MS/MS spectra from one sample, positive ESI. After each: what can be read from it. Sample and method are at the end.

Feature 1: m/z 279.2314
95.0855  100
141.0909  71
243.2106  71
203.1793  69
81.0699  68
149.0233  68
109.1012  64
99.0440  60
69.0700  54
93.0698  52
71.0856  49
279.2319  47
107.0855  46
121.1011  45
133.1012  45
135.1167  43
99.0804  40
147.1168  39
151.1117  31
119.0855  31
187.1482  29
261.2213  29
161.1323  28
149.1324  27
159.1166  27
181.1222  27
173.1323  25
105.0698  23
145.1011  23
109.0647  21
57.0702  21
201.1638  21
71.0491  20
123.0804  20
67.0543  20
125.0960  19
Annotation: Composition C18H31O2+; not identified further. Retention time: 6.0 min.
Peaks: 57.0702 C4H9+; 67.0543 C5H7+; 69.0700 C5H9+; 71.0491 C4H7O+; 71.0856 C5H11+; 81.0699 C6H9+ loss of C12H22O2; 93.0698 C7H9+ loss of C11H22O2; 95.0855 C7H11+ loss of C11H20O2; 99.0440 C5H7O2+ loss of C13H24; 99.0804 C6H11O+ loss of C12H20O; 105.0698 C8H9+ loss of C10H22O2; 107.0855 C8H11+ loss of C10H20O2; 109.0647 C7H9O+ loss of C11H22O; 109.1012 C8H13+ loss of C10H18O2; 119.0855 C9H11+ loss of C9H20O2; 133.1012 C10H13+ loss of C8H18O2; 135.1167 C10H15+ loss of C8H16O2; 141.0909 C8H13O2+ loss of C10H18; 145.1011 C11H13+ loss of C7H18O2; 147.1168 C11H15+ loss of C7H16O2; 149.1324 C11H17+ loss of C7H14O2; 151.1117 C10H15O+ loss of C8H16O; 161.1323 C12H17+ loss of C6H14O2; 181.1222 C11H17O2+ loss of C7H14; 201.1638 C15H21+ loss of C3H10O2; 203.1793 C15H23+ loss of C3H8O2; 243.2106 C18H27+ loss of 2 H2O; 261.2213 C18H29O+ loss of H2O; 279.2319 C18H31O2+ precursor

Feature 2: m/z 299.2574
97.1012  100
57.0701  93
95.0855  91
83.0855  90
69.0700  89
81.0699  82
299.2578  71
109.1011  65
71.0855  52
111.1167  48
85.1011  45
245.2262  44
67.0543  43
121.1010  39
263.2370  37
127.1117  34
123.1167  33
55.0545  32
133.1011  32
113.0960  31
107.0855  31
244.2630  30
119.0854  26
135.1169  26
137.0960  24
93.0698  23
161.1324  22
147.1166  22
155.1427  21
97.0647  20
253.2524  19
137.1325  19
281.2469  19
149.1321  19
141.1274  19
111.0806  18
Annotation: Composition C18H35O3+; not identified further. Class: Fatty Acyls. Retention time: 6.1 min.
Peaks: 55.0545 C4H7+; 57.0701 C4H9+; 67.0543 C5H7+; 69.0700 C5H9+; 71.0855 C5H11+; 81.0699 C6H9+; 83.0855 C6H11+; 85.1011 C6H13+; 93.0698 C7H9+; 95.0855 C7H11+; 97.0647 C6H9O+; 97.1012 C7H13+; 107.0855 C8H11+ loss of C10H24O3; 109.1011 C8H13+ loss of C10H22O3; 111.0806 C7H11O+ loss of C11H24O2; 111.1167 C8H15+ loss of C10H20O3; 113.0960 C7H13O+ loss of C11H22O2; 119.0854 C9H11+ loss of C9H24O3; 123.1167 C9H15+ loss of C9H20O3; 127.1117 C8H15O+ loss of C10H20O2; 133.1011 C10H13+ loss of C8H22O3; 135.1169 C10H15+ loss of C8H20O3; 137.0960 C9H13O+ loss of C9H22O2; 137.1325 C10H17+ loss of C8H18O3; 141.1274 C9H17O+ loss of C9H18O2; 147.1166 C11H15+ loss of C7H20O3; 149.1321 C11H17+ loss of C7H18O3; 155.1427 C10H19O+ loss of C8H16O2; 161.1324 C12H17+ loss of C6H18O3; 245.2262 C18H29+ loss of 3 H2O; 253.2524 C17H33O+ loss of CH2O2; 263.2370 C18H31O+ loss of 2 H2O; 281.2469 C18H33O2+ loss of H2O; 299.2578 C18H35O3+ precursor

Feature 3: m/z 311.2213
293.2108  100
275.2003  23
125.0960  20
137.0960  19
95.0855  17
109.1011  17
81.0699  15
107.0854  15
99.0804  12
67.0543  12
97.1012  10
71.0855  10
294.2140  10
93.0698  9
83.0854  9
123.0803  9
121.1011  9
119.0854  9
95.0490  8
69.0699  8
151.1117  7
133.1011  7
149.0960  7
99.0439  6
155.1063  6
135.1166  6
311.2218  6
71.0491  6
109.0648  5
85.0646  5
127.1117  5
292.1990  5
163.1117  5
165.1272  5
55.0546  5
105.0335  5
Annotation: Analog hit: 8-hydroxy-8-(3-octyloxiran-2-yl)octanoic acid | CCCCCCCCC1OC1C(O)CCCCCCC(=O)O | [M+H-H2O]+ | delta +13.9793 | +O -H2. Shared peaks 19, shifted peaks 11. Ion formula C18H31O4+. The formula is firmer than the structure. Retention time: 6.0 min.
Peaks: 55.0546 C4H7+; 67.0543 C5H7+; 69.0699 C5H9+; 71.0491 C4H7O+; 71.0855 C5H11+; 81.0699 C6H9+; 83.0854 C6H11+; 85.0646 C5H9O+; 93.0698 C7H9+; 95.0490 C6H7O+; 95.0855 C7H11+; 97.1012 C7H13+; 99.0439 C5H7O2+; 99.0804 C6H11O+; 107.0854 C8H11+; 109.0648 C7H9O+; 109.1011 C8H13+; 119.0854 C9H11+ loss of C9H20O4; 135.1166 C10H15+ loss of C8H16O4; 137.0960 C9H13O+ loss of C9H18O3; 149.0960 C10H13O+ loss of C8H18O3; 151.1117 C10H15O+ loss of C8H16O3; 155.1063 C9H15O2+ loss of C9H16O2; 163.1117 C11H15O+ loss of C7H16O3; 165.1272 C11H17O+ loss of C7H14O3; 275.2003 C18H27O2+ loss of 2 H2O; 293.2108 C18H29O3+ loss of H2O; 311.2218 C18H31O4+ precursor

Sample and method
MS platform: Q Exactive
Study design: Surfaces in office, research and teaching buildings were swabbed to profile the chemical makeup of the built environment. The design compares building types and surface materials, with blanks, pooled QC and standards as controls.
Run details: method: C18 positive ESI Q Exactive Plus; run type: blank
Dataset: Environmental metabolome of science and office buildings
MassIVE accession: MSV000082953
